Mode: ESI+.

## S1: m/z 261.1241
<15%: 98.0477,101.9502,103.0522,104.0569,107.0510,113.0330,113.0795,114.0559,122.0833,128.0611,129.0676,131.0470,136.0726,142.0704,146.0619,155.0794,158.0927,165.0311,169.0626,170.0675 [C7H10N2O3+•],170.0920,172.1158,181.0566,217.1142,233.1298,238.9441
>15%: 120.0794 [C8H10N+],261.1220 [C14H17N2O3+ (precursor)]
What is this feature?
The ion is C14H17N2O3+. Estimated probability 0.98. Retention time: 3.0 min.
Candidates for C14H16N2O3 [M+H]+, with the chance of each: cyclo(Phe-4-Hyp), O=C1C(Cc2ccccc2)N=C(O)C2CC(O)CN12, p=0.13 | none of these, p=0.87

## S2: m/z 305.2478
<15%: 107.0832,109.0970,121.1002 [C9H13+],137.1305,145.1024,147.1144,149.1313 [C11H17+],157.0986,159.1105,161.1323 [C12H17+],171.1144,175.1494,189.1583,203.1814,205.1659,212.1639,231.1703,256.1544,259.2398 [C19H31+ loss of CH2O2],269.2275,279.2619,285.2200,289.2461,303.2332
>15%: 177.1656,287.2362 [C20H31O+ loss of H2O],288.2417,305.2446 [C20H33O2+ (precursor)]
What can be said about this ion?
The ion is C20H33O2+. Estimated probability 1.00. Retention time: 10.0 min.

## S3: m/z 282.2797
<15%: 88.0758 [C4H10NO+],130.1236,150.1382,154.0751,157.0961,160.1213,166.1659,169.1033,184.8930,187.1459,201.2062,206.1000,209.1368,240.1428,259.0099,266.1562,267.1604,275.1465,280.2372
>15%: 200.1998 [C12H26NO+ loss of C6H10],282.2784 [C18H36NO+ (precursor)]
Which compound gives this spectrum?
The ion is C18H36NO+. Estimated probability 0.98. Retention time: 11.3 min.

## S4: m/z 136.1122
<15%: 91.0572,106.0637 [C7H8N+ loss of C2H6],107.0710,118.0667,120.0808 [C8H10N+ loss of CH4],121.1354,122.0910
>15%: 121.0885 [C8H11N+•],134.0972,136.1122 [C9H14N+ (precursor)]
Annotation?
The ion is C9H14N+. Likely class: Pyridines and derivatives. Estimated probability 1.00. Retention time: 12.1 min.

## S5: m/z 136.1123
<15%: 106.0684,107.0627,107.0874,115.0500,119.0852 [C9H11+ loss of NH3],120.0805 [C8H10N+ loss of CH4],122.0959 [C8H12N+ loss of CH2],134.0957
>15%: 121.0882 [C8H11N+•],136.1120 [C9H14N+ (precursor)]
Best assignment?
The ion is C9H14N+. Estimated probability 0.92. Retention time: 12.1 min.

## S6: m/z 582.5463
<15%: 123.1126,190.1664,212.1465,223.9205,260.0775,278.1355,284.2834,287.9690,300.9351,301.2906,308.2944,310.2096,310.2797,318.2245,326.3093,343.3177,365.3122,414.0828,563.6369,565.5377,566.5391,579.2935,580.4245,582.5492 [C36H72NO4+ (precursor)]
>15%: 282.2787 [C18H36NO+],283.2803,300.2867,564.5305 [C36H70NO3+ loss of H2O]
What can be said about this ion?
Likely formula C36H71NO4 ([M+H]+, ion C36H72NO4+). Estimated probability 0.93. Retention time: 12.3 min.

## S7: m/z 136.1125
<15%: 91.0566,93.0565,95.0852 [C7H11+ loss of C2H3N],105.0563,106.0648 [C7H8N+ loss of C2H6],119.0723,120.0807 [C8H10N+ loss of CH4],122.0934,123.0465,123.0707,132.0788,134.0968
>15%: 121.0890 [C8H11N+•],136.1117 [C9H14N+ (precursor)]
What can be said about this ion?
The ion is C9H14N+. Likely class: Pyridines and derivatives. Estimated probability 1.00. Retention time: 13.1 min.

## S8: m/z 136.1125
<15%: 91.0554,95.0716,103.0527,104.0487,105.0593,106.0626,119.0723,120.0809 [C8H10N+ loss of CH4],121.8815,122.0573,122.0918,124.0708,134.0971
>15%: 121.0880 [C8H11N+•],136.1123 [C9H14N+ (precursor)]
What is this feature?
The ion is C9H14N+. Likely class: Pyridines and derivatives. Estimated probability 1.00. Retention time: 13.6 min.

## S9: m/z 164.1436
<15%: 94.0671,107.0686,120.0807 [C8H10N+ loss of C3H8],120.1388,121.0818,122.0984,131.8547,133.0940,136.1105,137.0793,137.1164,146.0911,147.0886,148.1114 [C10H14N+ loss of CH4],149.1195 [C10H15N+•],150.1212,151.1275,162.1056,162.1247
>15%: 134.0966 [C9H12N+ loss of C2H6],135.1041 [C9H13N+•],164.1430 [C11H18N+ (precursor)]
What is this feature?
Likely formula C11H17N ([M+H]+, ion C11H18N+). Estimated probability 0.94. Retention time: 13.7 min.

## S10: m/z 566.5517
<15%: 136.1074,150.1246,151.1499,158.9623,173.0971,226.9528,301.2930,310.0483,312.3178,329.0613,329.3233,380.2561,430.9062,525.4203,527.4434,528.4229,563.4329,563.5364,564.4395,564.5519,564.6031,566.5543 [C36H72NO3+ (precursor)]
>15%: 282.2789 [C18H36NO+],283.2817,300.2883 [C18H38NO2+],310.3103 [C20H40NO+],311.3127,328.3193 [C20H42NO2+]
What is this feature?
Likely formula C36H71NO3 ([M+H]+, ion C36H72NO3+). Likely class: Fatty Acyls. Estimated probability 0.95. Retention time: 14.1 min.
Candidates for C36H71NO3 [M+H]+, with the chance of each: N-hexadecanoyl-N-(2-hydroxyethyl)octadecanamide, CCCCCCCCCCCCCCCCCC(=O)N(CCO)C(=O)CCCCCCCCCCCCCCC, p=0.06 | CCCCCCCCCCCCCCCCCC(=O)NCCOC(=O)CCCCCCCCCCCCCCC (in silico), p=0.03 | CCCCCCCCCCCCCCCCCC(=O)OCCNC(=O)CCCCCCCCCCCCCCC (in silico), p=0.03 | none of these, p=0.88

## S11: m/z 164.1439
<15%: 91.0544 [C7H7+ loss of C4H11N],107.0713,107.0899,118.0649,120.0819,121.0883,134.1779,136.1106,137.1146,138.1372,146.0963,146.1540,147.0890,147.9786,148.0779,148.1123 [C10H14N+ loss of CH4],149.1195 [C10H15N+•],150.1245,162.1241
>15%: 134.0961 [C9H12N+ loss of C2H6],135.1044 [C9H13N+•],164.1435 [C11H18N+ (precursor)]
What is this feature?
Likely formula C11H17N ([M+H]+, ion C11H18N+). Likely class: Pyridines and derivatives. Estimated probability 0.98. Retention time: 14.2 min.

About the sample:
Sample origin: Actinomyces naeslundii
Mass spectrometer: maXis
Preparation in this study: Biofilm cultures extracted with ethyl acetate, then acetonitrile/methanol; UHPLC Kinetex C18 column, Bruker maXis qTOF, ESI positive mode, m/z 100-2000, data-dependent MS/MS.
Time: 72 h
Medium: SHI medium
Material: bacterial culture extract
Project: Actinomyces naeslundi oral isolate
Accession: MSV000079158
